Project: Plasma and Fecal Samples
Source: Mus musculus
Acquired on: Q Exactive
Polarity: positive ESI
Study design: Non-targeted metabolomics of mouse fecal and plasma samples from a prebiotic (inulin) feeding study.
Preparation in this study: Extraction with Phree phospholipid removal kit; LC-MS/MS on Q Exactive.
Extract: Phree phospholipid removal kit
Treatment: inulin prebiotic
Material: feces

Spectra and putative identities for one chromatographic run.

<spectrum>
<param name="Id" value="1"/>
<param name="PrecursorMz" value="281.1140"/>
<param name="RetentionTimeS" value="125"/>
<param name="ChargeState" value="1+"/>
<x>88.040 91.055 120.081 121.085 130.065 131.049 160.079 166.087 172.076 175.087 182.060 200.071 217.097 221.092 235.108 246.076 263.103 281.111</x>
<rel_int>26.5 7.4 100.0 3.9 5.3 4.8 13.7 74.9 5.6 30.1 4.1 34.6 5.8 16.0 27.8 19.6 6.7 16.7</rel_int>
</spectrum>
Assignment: Level 2: Asp-Phe | C13H16N2O5 | [M+H]+ | C(c1ccccc1)C(N=C(O)C(N)CC(=O)O)C(=O)O. Compound class: Carboxylic acids and derivatives.
Peaks:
281.111 = C13H17N2O5+ (precursor)
263.103 = C13H15N2O4+ loss of H2O
246.076 = C13H12NO4+ loss of H2O + NH3
235.108 = C12H15N2O3+ loss of CH2O2
221.092 = C11H13N2O3+ loss of C2H4O2
217.097 = C12H13N2O2+ loss of CH2O2 + H2O
200.071 = C12H10NO2+ loss of CH7NO3
182.060 = C12H8NO+ loss of CH9NO4
175.087 = C10H11N2O+
172.076 = C11H10NO+
166.087 = C9H12NO2+
131.049 = C9H7O+
130.065 = C9H8N+
120.081 = C8H10N+ phenylalanine immonium
91.055 = C7H7+ benzyl/tropylium
88.040 = C3H6NO2+

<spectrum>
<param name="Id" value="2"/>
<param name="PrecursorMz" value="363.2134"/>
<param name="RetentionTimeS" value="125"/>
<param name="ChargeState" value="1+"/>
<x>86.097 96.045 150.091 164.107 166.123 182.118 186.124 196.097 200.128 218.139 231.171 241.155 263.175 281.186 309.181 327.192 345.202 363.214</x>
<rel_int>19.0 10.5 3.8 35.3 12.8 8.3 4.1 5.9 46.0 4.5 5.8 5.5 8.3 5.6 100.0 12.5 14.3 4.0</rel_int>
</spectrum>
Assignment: C16H31N2O7+; most likely C16H30N2O7 as [M+H]+. No structure assigned. Estimated probability 0.96.
Peaks:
363.214 = C16H31N2O7+ (precursor)
345.202 = C16H29N2O6+ loss of H2O
327.192 = C16H27N2O5+ loss of 2 H2O
309.181 = C16H25N2O4+ loss of 3 H2O
281.186 = C15H25N2O3+ loss of CH6O4
263.175 = C15H23N2O2+
241.155 = C12H21N2O3+
231.171 = C11H23N2O3+
218.139 = C10H20NO4+
200.128 = C10H18NO3+
196.097 = C10H14NO3+
182.118 = C10H16NO2+
166.123 = C10H16NO+
164.107 = C10H14NO+
96.045 = C5H6NO+
86.097 = C5H12N+

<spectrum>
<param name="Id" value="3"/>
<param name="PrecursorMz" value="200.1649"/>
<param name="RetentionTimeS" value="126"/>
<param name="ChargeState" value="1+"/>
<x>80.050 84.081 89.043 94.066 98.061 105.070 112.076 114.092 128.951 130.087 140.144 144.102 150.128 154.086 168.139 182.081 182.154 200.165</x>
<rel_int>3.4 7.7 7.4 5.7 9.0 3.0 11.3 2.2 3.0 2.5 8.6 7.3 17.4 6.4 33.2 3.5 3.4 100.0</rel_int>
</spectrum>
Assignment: Ion formula C11H22NO2+; adduct and structure open. Estimated probability 0.99.
Peaks:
200.165 = C11H22NO2+ (precursor)
182.154 = C11H20NO+ loss of H2O
168.139 = C10H18NO+ loss of CH4O
150.128 = C10H16N+ loss of CH6O2
144.102 = C7H14NO2+ loss of C4H8
140.144 = C9H18N+ loss of C2H4O2
130.087 = C6H12NO2+ loss of C5H10
114.092 = C6H12NO+ loss of C5H10O
112.076 = C6H10NO+ loss of C5H12O
105.070 = C8H9+ loss of C3H13NO2
98.061 = C5H8NO+
94.066 = C6H8N+
84.081 = C5H10N+
80.050 = C5H6N+

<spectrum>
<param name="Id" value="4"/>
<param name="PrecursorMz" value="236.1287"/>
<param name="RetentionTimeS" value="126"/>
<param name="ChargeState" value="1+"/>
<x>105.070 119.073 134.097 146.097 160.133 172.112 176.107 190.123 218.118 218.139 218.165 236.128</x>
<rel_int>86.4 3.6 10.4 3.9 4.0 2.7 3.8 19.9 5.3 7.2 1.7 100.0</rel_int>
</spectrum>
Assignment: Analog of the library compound (CC(O)C(NCCc1ccccc1)C(=O)O); mass difference +12.0000, +C. Likely C13H17NO3, observed as [M+H]+. The formula is firmer than the structure.
Peaks:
236.128 = C13H18NO3+ (precursor)
218.118 = C13H16NO2+ loss of H2O
190.123 = C12H16NO+ loss of CH2O2
176.107 = C11H14NO+ loss of C2H4O2
172.112 = C12H14N+ loss of CH2O2 + H2O
146.097 = C10H12N+ loss of C3H6O3
105.070 = C8H9+

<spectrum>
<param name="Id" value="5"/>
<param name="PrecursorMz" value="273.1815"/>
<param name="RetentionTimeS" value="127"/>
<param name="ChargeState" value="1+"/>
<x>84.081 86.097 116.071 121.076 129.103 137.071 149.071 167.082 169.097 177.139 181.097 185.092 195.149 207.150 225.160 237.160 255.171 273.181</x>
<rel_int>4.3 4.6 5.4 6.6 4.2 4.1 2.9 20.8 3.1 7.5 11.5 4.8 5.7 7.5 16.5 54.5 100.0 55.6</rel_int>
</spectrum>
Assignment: Ion formula probably C13H25N2O4+. Estimated probability 0.75.
Peaks:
273.181 = C13H25N2O4+ (precursor)
255.171 = C13H23N2O3+ loss of H2O
237.160 = C13H21N2O2+ loss of 2 H2O
225.160 = C12H21N2O2+ loss of CH4O2
207.150 = C12H19N2O+ loss of CH6O3
195.149 = C11H19N2O+ loss of C2H6O3
185.092 = C8H13N2O3+ loss of C5H12O
177.139 = C11H17N2+ loss of C2H8O4
137.071 = C7H9N2O+
129.103 = C6H13N2O+
121.076 = C7H9N2+
116.071 = C5H10NO2+
86.097 = C5H12N+
84.081 = C5H10N+

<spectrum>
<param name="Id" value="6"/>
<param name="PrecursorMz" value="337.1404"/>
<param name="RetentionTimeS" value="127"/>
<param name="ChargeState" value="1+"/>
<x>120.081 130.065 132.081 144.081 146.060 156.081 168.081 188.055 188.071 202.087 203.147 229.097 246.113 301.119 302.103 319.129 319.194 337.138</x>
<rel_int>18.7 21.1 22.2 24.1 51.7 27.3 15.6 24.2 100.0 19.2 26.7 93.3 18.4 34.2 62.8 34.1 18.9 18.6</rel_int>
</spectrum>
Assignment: C16H21N2O6+; most likely C16H20N2O6 as [M+H]+. No structure assigned. Estimated probability 0.98.
Peaks:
337.138 = C16H21N2O6+ (precursor)
319.129 = C16H19N2O5+ loss of H2O
302.103 = C16H16NO5+ loss of H2O + NH3
301.119 = C16H17N2O4+ loss of 2 H2O
246.113 = C14H16NO3+ loss of C2H5NO3
229.097 = C13H13N2O2+
202.087 = C12H12NO2+
188.071 = C11H10NO2+
188.055 = C7H10NO5+
168.081 = C12H10N+
156.081 = C11H10N+
146.060 = C9H8NO+
144.081 = C10H10N+
132.081 = C9H10N+
130.065 = C9H8N+
120.081 = C8H10N+
Structure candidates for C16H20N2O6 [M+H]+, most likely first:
NC(Cc1cn(C2OCC(O)C(O)C2O)c2ccccc12)C(=O)O, p=8%
NC(Cc1c(C2OCC(O)C(O)C2O)[nH]c2ccccc12)C(=O)O, p=8%
NC(Cc1cn(C2OC(CO)C(O)C2O)c2ccccc12)C(=O)O (in silico), p=5%
O=C(O)C1Cc2c([nH]c3ccccc23)C(C(O)C(O)C(O)CO)N1, p=5%
none of these, p=74%

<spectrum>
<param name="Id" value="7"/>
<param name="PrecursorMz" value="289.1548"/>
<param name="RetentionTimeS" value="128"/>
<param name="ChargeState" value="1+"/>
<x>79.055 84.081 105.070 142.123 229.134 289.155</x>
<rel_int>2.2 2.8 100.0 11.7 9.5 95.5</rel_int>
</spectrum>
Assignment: Ion C16H21N2O3+; neutral C16H20N2O3, RDBE 8; structure open.
Peaks:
289.155 = C16H21N2O3+ (precursor)
229.134 = C14H17N2O+ loss of C2H4O2
142.123 = C8H16NO+
105.070 = C8H9+

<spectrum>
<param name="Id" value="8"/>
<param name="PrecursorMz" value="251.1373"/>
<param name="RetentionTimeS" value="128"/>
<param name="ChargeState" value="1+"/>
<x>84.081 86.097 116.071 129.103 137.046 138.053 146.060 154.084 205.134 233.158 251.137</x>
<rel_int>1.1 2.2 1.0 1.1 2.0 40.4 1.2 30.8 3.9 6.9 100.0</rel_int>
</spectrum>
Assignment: C11H20N2NaO3+; most likely C11H20N2O3 as [M+Na]+. No structure assigned. Likely class: Carboxylic acids and derivatives. Estimated probability 0.99.
Peaks:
251.137 = C11H20N2NaO3+ (precursor)
154.084 = C6H13NNaO2+ loss of C5H7NO
138.053 = C5H9NNaO2+
86.097 = C5H12N+
Structure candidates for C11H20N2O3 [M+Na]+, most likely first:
Leucylproline, CC(C)CC(N)C(=O)N1CCCC1C(=O)O, p=14%
H-Ile-Pro-OH, CCC(C)C(N)C(=O)N1CCCC1C(=O)O, p=8%
Pro-ile, CCC(C)C(NC(=O)C1CCCN1)C(=O)O, p=6%
none of these, p=72%

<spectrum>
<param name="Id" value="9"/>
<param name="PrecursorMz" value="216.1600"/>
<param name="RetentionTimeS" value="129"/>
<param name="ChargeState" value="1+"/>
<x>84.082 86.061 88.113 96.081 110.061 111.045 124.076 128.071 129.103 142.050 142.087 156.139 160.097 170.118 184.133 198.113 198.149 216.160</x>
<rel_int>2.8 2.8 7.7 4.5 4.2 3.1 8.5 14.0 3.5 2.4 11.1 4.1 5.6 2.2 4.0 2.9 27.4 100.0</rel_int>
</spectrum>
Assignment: C11H22NO3+; most likely C11H21NO3 as [M+H]+. No structure assigned. Estimated probability 0.75.
Peaks:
216.160 = C11H22NO3+ (precursor)
198.149 = C11H20NO2+ loss of H2O
184.133 = C10H18NO2+ loss of CH4O
170.118 = C9H16NO2+ loss of C2H6O
160.097 = C7H14NO3+ loss of C4H8
156.139 = C9H18NO+ loss of C2H4O2
142.087 = C7H12NO2+ loss of C4H10O
128.071 = C6H10NO2+ loss of C5H12O
111.045 = C6H7O2+
110.061 = C6H8NO+
96.081 = C6H10N+
88.113 = C5H14N+
86.061 = C4H8NO+
84.082 = C5H10N+

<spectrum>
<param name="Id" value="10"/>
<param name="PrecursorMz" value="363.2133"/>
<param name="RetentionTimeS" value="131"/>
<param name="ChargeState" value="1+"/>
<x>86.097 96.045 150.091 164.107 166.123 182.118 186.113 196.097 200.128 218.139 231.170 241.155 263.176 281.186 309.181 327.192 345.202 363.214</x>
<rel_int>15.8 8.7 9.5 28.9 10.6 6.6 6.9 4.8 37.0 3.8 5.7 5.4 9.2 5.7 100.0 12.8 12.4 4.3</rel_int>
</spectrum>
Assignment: C16H31N2O7+; most likely C16H30N2O7 as [M+H]+. No structure assigned. Estimated probability 0.96.
Peaks:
363.214 = C16H31N2O7+ (precursor)
345.202 = C16H29N2O6+ loss of H2O
327.192 = C16H27N2O5+ loss of 2 H2O
309.181 = C16H25N2O4+ loss of 3 H2O
281.186 = C15H25N2O3+ loss of CH6O4
263.176 = C15H23N2O2+
241.155 = C12H21N2O3+
231.170 = C11H23N2O3+
200.128 = C10H18NO3+
196.097 = C10H14NO3+
186.113 = C9H16NO3+
182.118 = C10H16NO2+
166.123 = C10H16NO+
164.107 = C10H14NO+
150.091 = C9H12NO+
96.045 = C5H6NO+
86.097 = C5H12N+

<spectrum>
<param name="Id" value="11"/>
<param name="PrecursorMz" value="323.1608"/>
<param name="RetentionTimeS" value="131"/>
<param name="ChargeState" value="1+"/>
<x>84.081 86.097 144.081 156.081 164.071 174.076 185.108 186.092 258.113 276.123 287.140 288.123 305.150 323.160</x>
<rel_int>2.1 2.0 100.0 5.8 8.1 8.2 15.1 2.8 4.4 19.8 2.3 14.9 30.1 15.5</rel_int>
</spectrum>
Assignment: C16H23N2O5+; most likely C16H22N2O5 as [M+H]+. No structure assigned. Estimated probability 0.98.
Peaks:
323.160 = C16H23N2O5+ (precursor)
305.150 = C16H21N2O4+ loss of H2O
288.123 = C16H18NO4+ loss of H2O + NH3
276.123 = C15H18NO4+ loss of CH5NO
258.113 = C15H16NO3+ loss of CH7NO2
185.108 = C12H13N2+
174.076 = C7H12NO4+
164.071 = C9H10NO2+
156.081 = C11H10N+
144.081 = C10H10N+
Structure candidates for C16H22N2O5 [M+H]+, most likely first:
OCC1OC(O)C(NCCc2c[nH]c3ccccc23)C(O)C1O (in silico), p=7%
NCCc1cn(C2OC(CO)C(O)C(O)C2O)c2ccccc12, p=6%
OCC1OC(NCCc2c[nH]c3ccccc23)C(O)C(O)C1O (in silico), p=3%
none of these, p=84%

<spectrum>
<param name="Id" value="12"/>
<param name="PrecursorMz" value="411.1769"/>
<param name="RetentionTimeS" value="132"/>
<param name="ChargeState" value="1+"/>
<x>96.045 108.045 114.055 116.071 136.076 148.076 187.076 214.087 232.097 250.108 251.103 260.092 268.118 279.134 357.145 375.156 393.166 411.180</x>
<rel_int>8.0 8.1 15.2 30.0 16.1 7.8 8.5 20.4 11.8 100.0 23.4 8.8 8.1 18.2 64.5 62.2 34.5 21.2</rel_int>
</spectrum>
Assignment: Ion formula probably C19H27N2O8+. Estimated probability 0.58.
Peaks:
411.180 = C19H27N2O8+ (precursor)
393.166 = C19H25N2O7+ loss of H2O
375.156 = C19H23N2O6+ loss of 2 H2O
357.145 = C19H21N2O5+ loss of 3 H2O
279.134 = C14H19N2O4+
268.118 = C13H18NO5+
260.092 = C14H14NO4+
251.103 = C12H15N2O4+
250.108 = C13H16NO4+
232.097 = C13H14NO3+
214.087 = C13H12NO2+
187.076 = C12H11O2+
148.076 = C9H10NO+
136.076 = C8H10NO+
116.071 = C5H10NO2+
114.055 = C5H8NO2+
108.045 = C6H6NO+
96.045 = C5H6NO+
Structure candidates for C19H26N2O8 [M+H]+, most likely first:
O=C(O)C1CCCN1C(=O)C(Cc1ccc(O)cc1)NCC1(O)OCC(O)C1O (in silico), p=15%
none of these, p=85%

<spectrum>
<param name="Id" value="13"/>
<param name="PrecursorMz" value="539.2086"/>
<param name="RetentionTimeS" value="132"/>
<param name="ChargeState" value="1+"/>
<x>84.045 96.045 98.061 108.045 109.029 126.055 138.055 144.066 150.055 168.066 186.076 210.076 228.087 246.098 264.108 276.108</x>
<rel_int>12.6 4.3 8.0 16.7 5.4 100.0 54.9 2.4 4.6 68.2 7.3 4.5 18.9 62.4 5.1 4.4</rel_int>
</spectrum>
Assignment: C21H34N2O14, seen as [M+H]+. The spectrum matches (DAG)(NAM)-None, C(C)(=O)NC1C(O)OC(CO)C(OC2OC(COC(C)=O)C(O)C(O)C2NC(C)=O)C1OC(C)C(=O)O (MSI level 2). No standard was run, so an isomer is possible. (Organooxygen compounds).
Peaks:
246.098 = C10H16NO6+
228.087 = C10H14NO5+
168.066 = C8H10NO3+
138.055 = C7H8NO2+
126.055 = C6H8NO2+
108.045 = C6H6NO+
84.045 = C4H6NO+

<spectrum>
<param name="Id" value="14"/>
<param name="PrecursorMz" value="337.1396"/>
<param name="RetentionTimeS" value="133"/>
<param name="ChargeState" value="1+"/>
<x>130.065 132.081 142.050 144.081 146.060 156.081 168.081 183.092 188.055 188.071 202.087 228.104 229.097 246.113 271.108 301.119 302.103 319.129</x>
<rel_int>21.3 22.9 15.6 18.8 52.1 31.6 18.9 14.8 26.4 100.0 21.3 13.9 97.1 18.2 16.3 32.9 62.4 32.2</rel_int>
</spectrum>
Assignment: C16H21N2O6+; most likely C16H20N2O6 as [M+H]+. No structure assigned. Estimated probability 0.99.
Peaks:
319.129 = C16H19N2O5+ loss of H2O
302.103 = C16H16NO5+ loss of H2O + NH3
301.119 = C16H17N2O4+ loss of 2 H2O
271.108 = C15H15N2O3+ loss of CH6O3
246.113 = C14H16NO3+ loss of C2H5NO3
229.097 = C13H13N2O2+
202.087 = C12H12NO2+
188.071 = C11H10NO2+
188.055 = C7H10NO5+
183.092 = C12H11N2+
168.081 = C12H10N+
156.081 = C11H10N+
146.060 = C9H8NO+
144.081 = C10H10N+
142.050 = C6H8NO3+
132.081 = C9H10N+
130.065 = C9H8N+
Structure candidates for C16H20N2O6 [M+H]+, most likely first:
NC(Cc1cn(C2OCC(O)C(O)C2O)c2ccccc12)C(=O)O, p=8%
NC(Cc1c(C2OCC(O)C(O)C2O)[nH]c2ccccc12)C(=O)O, p=8%
NC(Cc1cn(C2OC(CO)C(O)C2O)c2ccccc12)C(=O)O (in silico), p=5%
O=C(O)C1Cc2c([nH]c3ccccc23)C(C(O)C(O)C(O)CO)N1, p=5%
none of these, p=74%

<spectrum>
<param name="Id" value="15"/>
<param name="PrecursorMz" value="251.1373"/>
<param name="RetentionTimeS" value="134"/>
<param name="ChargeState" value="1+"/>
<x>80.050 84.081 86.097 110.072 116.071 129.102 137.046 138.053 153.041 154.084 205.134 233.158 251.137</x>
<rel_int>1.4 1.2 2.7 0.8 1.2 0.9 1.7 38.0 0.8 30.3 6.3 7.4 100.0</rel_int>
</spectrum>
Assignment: C11H20N2NaO3+; most likely C11H20N2O3 as [M+Na]+. No structure assigned. Likely class: Carboxylic acids and derivatives. Estimated probability 0.99.
Peaks:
251.137 = C11H20N2NaO3+ (precursor)
154.084 = C6H13NNaO2+ loss of C5H7NO
138.053 = C5H9NNaO2+
86.097 = C5H12N+
Structure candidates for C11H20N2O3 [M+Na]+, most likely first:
Leucylproline, CC(C)CC(N)C(=O)N1CCCC1C(=O)O, p=14%
H-Ile-Pro-OH, CCC(C)C(N)C(=O)N1CCCC1C(=O)O, p=8%
Pro-ile, CCC(C)C(NC(=O)C1CCCN1)C(=O)O, p=6%
none of these, p=72%

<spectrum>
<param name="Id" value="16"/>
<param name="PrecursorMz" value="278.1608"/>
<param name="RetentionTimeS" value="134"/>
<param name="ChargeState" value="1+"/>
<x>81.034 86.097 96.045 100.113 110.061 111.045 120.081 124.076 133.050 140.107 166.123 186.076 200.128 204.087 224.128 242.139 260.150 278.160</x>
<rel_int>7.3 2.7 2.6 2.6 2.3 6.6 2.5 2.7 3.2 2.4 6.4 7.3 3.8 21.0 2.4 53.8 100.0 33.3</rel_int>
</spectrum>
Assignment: Ion formula probably C12H24NO6+. Estimated probability 0.83.
Peaks:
278.160 = C12H24NO6+ (precursor)
260.150 = C12H22NO5+ loss of H2O
242.139 = C12H20NO4+ loss of 2 H2O
204.087 = C8H14NO5+ loss of C4H10O
166.123 = C10H16NO+
111.045 = C6H7O2+
81.034 = C5H5O+

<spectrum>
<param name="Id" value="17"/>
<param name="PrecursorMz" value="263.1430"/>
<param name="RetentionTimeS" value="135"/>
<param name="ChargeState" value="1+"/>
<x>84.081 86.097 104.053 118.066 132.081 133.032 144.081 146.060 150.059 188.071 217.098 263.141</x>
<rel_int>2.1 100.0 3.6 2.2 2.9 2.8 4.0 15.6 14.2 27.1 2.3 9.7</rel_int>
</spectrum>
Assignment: C11H22N2O3S, [M+H]+: H-Ile-Met-OH or an isomer (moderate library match). C(CC(NC(=O)C(N)C(C)CC)C(=O)O)SC. (Organic acids and derivatives > Carboxylic acids and derivatives).
Peaks:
263.141 = C11H23N2O3S+ (precursor)
150.059 = C5H12NO2S+
133.032 = C5H9O2S+
104.053 = C4H10NS+
86.097 = C5H12N+
84.081 = C5H10N+

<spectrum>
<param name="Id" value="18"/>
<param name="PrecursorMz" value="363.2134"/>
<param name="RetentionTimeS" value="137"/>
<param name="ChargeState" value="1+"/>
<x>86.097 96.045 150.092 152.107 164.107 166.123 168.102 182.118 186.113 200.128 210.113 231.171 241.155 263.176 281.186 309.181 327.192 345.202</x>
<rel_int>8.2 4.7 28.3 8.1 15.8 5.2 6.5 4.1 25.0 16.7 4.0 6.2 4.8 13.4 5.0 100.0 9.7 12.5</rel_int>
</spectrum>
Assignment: C16H31N2O7+; most likely C16H30N2O7 as [M+H]+. No structure assigned. Estimated probability 0.76.
Peaks:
345.202 = C16H29N2O6+ loss of H2O
327.192 = C16H27N2O5+ loss of 2 H2O
309.181 = C16H25N2O4+ loss of 3 H2O
281.186 = C15H25N2O3+ loss of CH6O4
263.176 = C15H23N2O2+
241.155 = C12H21N2O3+
231.171 = C11H23N2O3+
200.128 = C10H18NO3+
186.113 = C9H16NO3+
182.118 = C10H16NO2+
168.102 = C9H14NO2+
166.123 = C10H16NO+
164.107 = C10H14NO+
152.107 = C9H14NO+
150.092 = C9H12NO+
96.045 = C5H6NO+
86.097 = C5H12N+

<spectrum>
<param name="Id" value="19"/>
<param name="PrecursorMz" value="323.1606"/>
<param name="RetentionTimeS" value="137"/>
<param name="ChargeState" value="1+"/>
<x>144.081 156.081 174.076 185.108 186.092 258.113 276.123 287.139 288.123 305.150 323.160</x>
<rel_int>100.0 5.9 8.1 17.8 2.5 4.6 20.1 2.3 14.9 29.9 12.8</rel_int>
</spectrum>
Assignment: C16H23N2O5+; most likely C16H22N2O5 as [M+H]+. No structure assigned. Estimated probability 0.98.
Peaks:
323.160 = C16H23N2O5+ (precursor)
305.150 = C16H21N2O4+ loss of H2O
288.123 = C16H18NO4+ loss of H2O + NH3
276.123 = C15H18NO4+ loss of CH5NO
258.113 = C15H16NO3+ loss of CH7NO2
185.108 = C12H13N2+
174.076 = C7H12NO4+
156.081 = C11H10N+
144.081 = C10H10N+
Structure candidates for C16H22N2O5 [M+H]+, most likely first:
OCC1OC(O)C(NCCc2c[nH]c3ccccc23)C(O)C1O (in silico), p=7%
NCCc1cn(C2OC(CO)C(O)C(O)C2O)c2ccccc12, p=6%
OCC1OC(NCCc2c[nH]c3ccccc23)C(O)C(O)C1O (in silico), p=3%
none of these, p=84%

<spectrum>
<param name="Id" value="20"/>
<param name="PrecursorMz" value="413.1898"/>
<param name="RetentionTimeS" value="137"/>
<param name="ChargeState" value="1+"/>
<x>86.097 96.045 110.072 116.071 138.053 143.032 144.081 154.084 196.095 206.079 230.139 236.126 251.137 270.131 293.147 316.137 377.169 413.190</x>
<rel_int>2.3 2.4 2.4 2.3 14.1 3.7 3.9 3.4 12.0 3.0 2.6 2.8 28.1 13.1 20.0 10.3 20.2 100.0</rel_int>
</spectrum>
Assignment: C17H30N2NaO8+; most likely C17H30N2O8 as [M+Na]+. No structure assigned. Likely class: Carboxylic acids and derivatives. Estimated probability 0.97.
Peaks:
413.190 = C17H30N2NaO8+ (precursor)
316.137 = C12H23NNaO7+ loss of C5H7NO
293.147 = C13H22N2NaO4+
270.131 = C11H21NNaO5+
251.137 = C11H20N2NaO3+
236.126 = C11H19NNaO3+
230.139 = C11H20NO4+
206.079 = C9H13NNaO3+
196.095 = C8H15NNaO3+
154.084 = C6H13NNaO2+
144.081 = C10H10N+
143.032 = C4H8NaO4+
138.053 = C5H9NNaO2+
116.071 = C5H10NO2+
96.045 = C5H6NO+
86.097 = C5H12N+

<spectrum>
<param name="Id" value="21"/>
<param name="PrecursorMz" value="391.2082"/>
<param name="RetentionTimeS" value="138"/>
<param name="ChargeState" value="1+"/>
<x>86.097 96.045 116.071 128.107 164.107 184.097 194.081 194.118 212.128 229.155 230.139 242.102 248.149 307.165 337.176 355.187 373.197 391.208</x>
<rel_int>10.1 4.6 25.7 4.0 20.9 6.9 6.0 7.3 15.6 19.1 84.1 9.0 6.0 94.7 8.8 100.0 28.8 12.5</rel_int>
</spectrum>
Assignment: C17H31N2O8+; most likely C17H30N2O8 as [M+H]+. No structure assigned. Likely class: Carboxylic acids and derivatives. Estimated probability 0.99.
Peaks:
391.208 = C17H31N2O8+ (precursor)
373.197 = C17H29N2O7+ loss of H2O
355.187 = C17H27N2O6+ loss of 2 H2O
337.176 = C17H25N2O5+ loss of 3 H2O
307.165 = C16H23N2O4+ loss of CH8O4
248.149 = C11H22NO5+
242.102 = C11H16NO5+
230.139 = C11H20NO4+
229.155 = C11H21N2O3+
212.128 = C11H18NO3+
194.118 = C11H16NO2+
194.081 = C10H12NO3+
184.097 = C9H14NO3+
164.107 = C10H14NO+
128.107 = C7H14NO+
116.071 = C5H10NO2+
96.045 = C5H6NO+
86.097 = C5H12N+
Structure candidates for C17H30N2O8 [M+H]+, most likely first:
CC(C)CC(NCC(=O)C(O)C(O)C(O)CO)C(=O)N1CCCC1C(=O)O (in silico), p=15%
none of these, p=85%

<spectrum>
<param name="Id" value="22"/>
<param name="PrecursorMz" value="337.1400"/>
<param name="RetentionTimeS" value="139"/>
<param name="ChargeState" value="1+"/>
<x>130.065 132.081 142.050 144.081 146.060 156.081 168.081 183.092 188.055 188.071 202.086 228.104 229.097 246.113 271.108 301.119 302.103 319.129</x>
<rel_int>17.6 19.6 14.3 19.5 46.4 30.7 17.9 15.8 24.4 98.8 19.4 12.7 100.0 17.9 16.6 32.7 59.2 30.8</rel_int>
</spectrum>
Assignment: C16H21N2O6+; most likely C16H20N2O6 as [M+H]+. No structure assigned. Estimated probability 0.99.
Peaks:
319.129 = C16H19N2O5+ loss of H2O
302.103 = C16H16NO5+ loss of H2O + NH3
301.119 = C16H17N2O4+ loss of 2 H2O
271.108 = C15H15N2O3+ loss of CH6O3
246.113 = C14H16NO3+ loss of C2H5NO3
229.097 = C13H13N2O2+
202.086 = C12H12NO2+
188.071 = C11H10NO2+
188.055 = C7H10NO5+
183.092 = C12H11N2+
168.081 = C12H10N+
156.081 = C11H10N+
146.060 = C9H8NO+
144.081 = C10H10N+
142.050 = C6H8NO3+
132.081 = C9H10N+
130.065 = C9H8N+
Structure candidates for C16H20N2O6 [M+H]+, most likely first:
NC(Cc1cn(C2OCC(O)C(O)C2O)c2ccccc12)C(=O)O, p=8%
NC(Cc1c(C2OCC(O)C(O)C2O)[nH]c2ccccc12)C(=O)O, p=8%
NC(Cc1cn(C2OC(CO)C(O)C2O)c2ccccc12)C(=O)O (in silico), p=5%
O=C(O)C1Cc2c([nH]c3ccccc23)C(C(O)C(O)C(O)CO)N1, p=5%
none of these, p=74%

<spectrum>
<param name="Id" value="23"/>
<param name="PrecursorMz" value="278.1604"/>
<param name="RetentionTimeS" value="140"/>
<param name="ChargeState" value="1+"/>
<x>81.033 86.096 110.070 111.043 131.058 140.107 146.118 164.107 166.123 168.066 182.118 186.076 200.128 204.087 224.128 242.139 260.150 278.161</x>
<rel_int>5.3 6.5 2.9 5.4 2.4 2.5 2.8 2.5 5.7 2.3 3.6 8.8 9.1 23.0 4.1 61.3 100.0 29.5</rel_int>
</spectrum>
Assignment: Ion formula probably C12H24NO6+. Estimated probability 0.83.
Peaks:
278.161 = C12H24NO6+ (precursor)
260.150 = C12H22NO5+ loss of H2O
242.139 = C12H20NO4+ loss of 2 H2O
224.128 = C12H18NO3+ loss of 3 H2O
204.087 = C8H14NO5+ loss of C4H10O
200.128 = C10H18NO3+ loss of C2H6O3
166.123 = C10H16NO+
81.033 = C5H5O+

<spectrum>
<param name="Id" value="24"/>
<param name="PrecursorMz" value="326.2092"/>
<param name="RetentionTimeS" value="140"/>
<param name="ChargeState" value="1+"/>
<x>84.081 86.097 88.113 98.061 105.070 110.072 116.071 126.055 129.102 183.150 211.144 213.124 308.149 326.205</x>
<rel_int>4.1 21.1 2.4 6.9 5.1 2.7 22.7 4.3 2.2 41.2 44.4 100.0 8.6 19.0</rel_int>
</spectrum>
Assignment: C16H28N3O4+; most likely C16H27N3O4 as [M+H]+. No structure assigned. Likely class: Polypeptides. Estimated probability 0.97.
Peaks:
326.205 = C16H28N3O4+ (precursor)
213.124 = C10H17N2O3+
211.144 = C11H19N2O2+
183.150 = C10H19N2O+
126.055 = C6H8NO2+
116.071 = C5H10NO2+
105.070 = C8H9+
98.061 = C5H8NO+
86.097 = C5H12N+
84.081 = C5H10N+
Structure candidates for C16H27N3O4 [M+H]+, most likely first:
Ile-Pro-Pro, CCC(C)C(N)C(=O)N1CCCC1C(=O)N1CCCC1C(=O)O, p=47%
Leu-Pro-Pro, CC(C)CC(N)C(=O)N1CCCC1C(=O)N1CCCC1C(=O)O, p=32%
none of these, p=21%

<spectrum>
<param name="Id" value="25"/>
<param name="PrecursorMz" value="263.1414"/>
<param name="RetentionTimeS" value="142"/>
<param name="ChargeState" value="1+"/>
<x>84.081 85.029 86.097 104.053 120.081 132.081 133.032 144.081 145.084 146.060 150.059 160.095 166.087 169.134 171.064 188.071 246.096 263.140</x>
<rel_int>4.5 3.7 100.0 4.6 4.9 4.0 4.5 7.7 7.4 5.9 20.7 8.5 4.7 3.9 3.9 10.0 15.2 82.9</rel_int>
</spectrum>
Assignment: C11H22N2O3S, [M+H]+: H-Ile-Met-OH or an isomer (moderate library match). CCC(C)C(N)C(=O)NC(CCSC)C(=O)O The isomer Leu-met (CSCCC(NC(=O)C(N)CC(C)C)C(=O)O) fits about as well. Class: Organic acids and derivatives > Carboxylic acids and derivatives.
Peaks:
169.134 = C9H17N2O+ loss of C2H6O2S
150.059 = C5H12NO2S+
133.032 = C5H9O2S+
120.081 = C8H10N+
104.053 = C4H10NS+
86.097 = C5H12N+
84.081 = C5H10N+

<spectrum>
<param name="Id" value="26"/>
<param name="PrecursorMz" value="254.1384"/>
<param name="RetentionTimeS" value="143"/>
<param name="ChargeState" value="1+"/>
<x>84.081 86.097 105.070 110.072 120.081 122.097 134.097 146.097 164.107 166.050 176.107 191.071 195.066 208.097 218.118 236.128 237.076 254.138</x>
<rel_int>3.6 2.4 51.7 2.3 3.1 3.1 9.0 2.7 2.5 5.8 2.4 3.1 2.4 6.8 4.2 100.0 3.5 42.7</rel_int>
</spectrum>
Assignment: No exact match. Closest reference: a known compound, OCC(O)C(O)C(O)CNCCc1ccccc1 ([M+H]+ 256.1543), shifted by -2.0157 (-H2). So [M+H]+ of C13H19NO4. Suggests two fewer hydrogens (one more ring or double bond). The formula is firmer than the structure.
Peaks:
254.138 = C13H20NO4+ (precursor)
236.128 = C13H18NO3+ loss of H2O
218.118 = C13H16NO2+ loss of 2 H2O
164.107 = C10H14NO+ loss of C3H6O3
146.097 = C10H12N+
134.097 = C9H12N+
122.097 = C8H12N+
120.081 = C8H10N+
105.070 = C8H9+

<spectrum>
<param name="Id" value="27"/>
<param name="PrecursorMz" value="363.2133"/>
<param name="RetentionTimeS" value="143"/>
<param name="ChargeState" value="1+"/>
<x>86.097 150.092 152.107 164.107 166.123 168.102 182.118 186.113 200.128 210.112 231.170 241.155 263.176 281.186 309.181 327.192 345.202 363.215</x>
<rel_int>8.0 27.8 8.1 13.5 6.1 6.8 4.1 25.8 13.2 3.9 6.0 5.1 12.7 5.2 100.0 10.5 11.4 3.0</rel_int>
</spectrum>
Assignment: C16H31N2O7+; most likely C16H30N2O7 as [M+H]+. No structure assigned. Estimated probability 0.76.
Peaks:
363.215 = C16H31N2O7+ (precursor)
345.202 = C16H29N2O6+ loss of H2O
327.192 = C16H27N2O5+ loss of 2 H2O
309.181 = C16H25N2O4+ loss of 3 H2O
281.186 = C15H25N2O3+ loss of CH6O4
263.176 = C15H23N2O2+
241.155 = C12H21N2O3+
231.170 = C11H23N2O3+
200.128 = C10H18NO3+
186.113 = C9H16NO3+
182.118 = C10H16NO2+
168.102 = C9H14NO2+
166.123 = C10H16NO+
164.107 = C10H14NO+
152.107 = C9H14NO+
150.092 = C9H12NO+
86.097 = C5H12N+

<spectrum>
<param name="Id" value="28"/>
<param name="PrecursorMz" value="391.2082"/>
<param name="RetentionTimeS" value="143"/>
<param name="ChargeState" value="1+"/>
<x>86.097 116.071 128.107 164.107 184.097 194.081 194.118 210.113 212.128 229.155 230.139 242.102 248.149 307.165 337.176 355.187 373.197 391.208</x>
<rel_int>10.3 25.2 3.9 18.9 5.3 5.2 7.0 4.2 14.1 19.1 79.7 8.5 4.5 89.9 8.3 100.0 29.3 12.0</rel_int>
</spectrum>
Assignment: C17H31N2O8+; most likely C17H30N2O8 as [M+H]+. No structure assigned. Likely class: Carboxylic acids and derivatives. Estimated probability 0.99.
Peaks:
391.208 = C17H31N2O8+ (precursor)
373.197 = C17H29N2O7+ loss of H2O
355.187 = C17H27N2O6+ loss of 2 H2O
337.176 = C17H25N2O5+ loss of 3 H2O
307.165 = C16H23N2O4+ loss of CH8O4
248.149 = C11H22NO5+
242.102 = C11H16NO5+
230.139 = C11H20NO4+
229.155 = C11H21N2O3+
212.128 = C11H18NO3+
210.113 = C11H16NO3+
194.118 = C11H16NO2+
194.081 = C10H12NO3+
184.097 = C9H14NO3+
164.107 = C10H14NO+
116.071 = C5H10NO2+
86.097 = C5H12N+
Structure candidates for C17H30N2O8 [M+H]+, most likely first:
CC(C)CC(NCC(=O)C(O)C(O)C(O)CO)C(=O)N1CCCC1C(=O)O (in silico), p=15%
none of these, p=85%

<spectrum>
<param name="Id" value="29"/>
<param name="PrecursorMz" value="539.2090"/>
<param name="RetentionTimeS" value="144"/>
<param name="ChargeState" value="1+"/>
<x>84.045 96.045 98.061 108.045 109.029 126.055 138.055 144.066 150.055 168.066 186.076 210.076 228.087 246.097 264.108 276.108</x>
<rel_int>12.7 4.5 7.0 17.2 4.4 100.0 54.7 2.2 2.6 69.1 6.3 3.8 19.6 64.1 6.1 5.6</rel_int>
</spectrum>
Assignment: Neutral formula C21H34N2O14 ([M+H]+); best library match (DAG)(NAM)-None, SMILES CC(=O)NC1C(OC2C(CO)OC(O)C(NC(C)=O)C2OC(C)C(=O)O)OC(COC(C)=O)C(O)C1O. Regioisomers cannot be ruled out by MS2. Belongs to Organic oxygen compounds / Organooxygen compounds.
Peaks:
246.097 = C10H16NO6+
228.087 = C10H14NO5+
168.066 = C8H10NO3+
138.055 = C7H8NO2+
126.055 = C6H8NO2+
108.045 = C6H6NO+
84.045 = C4H6NO+
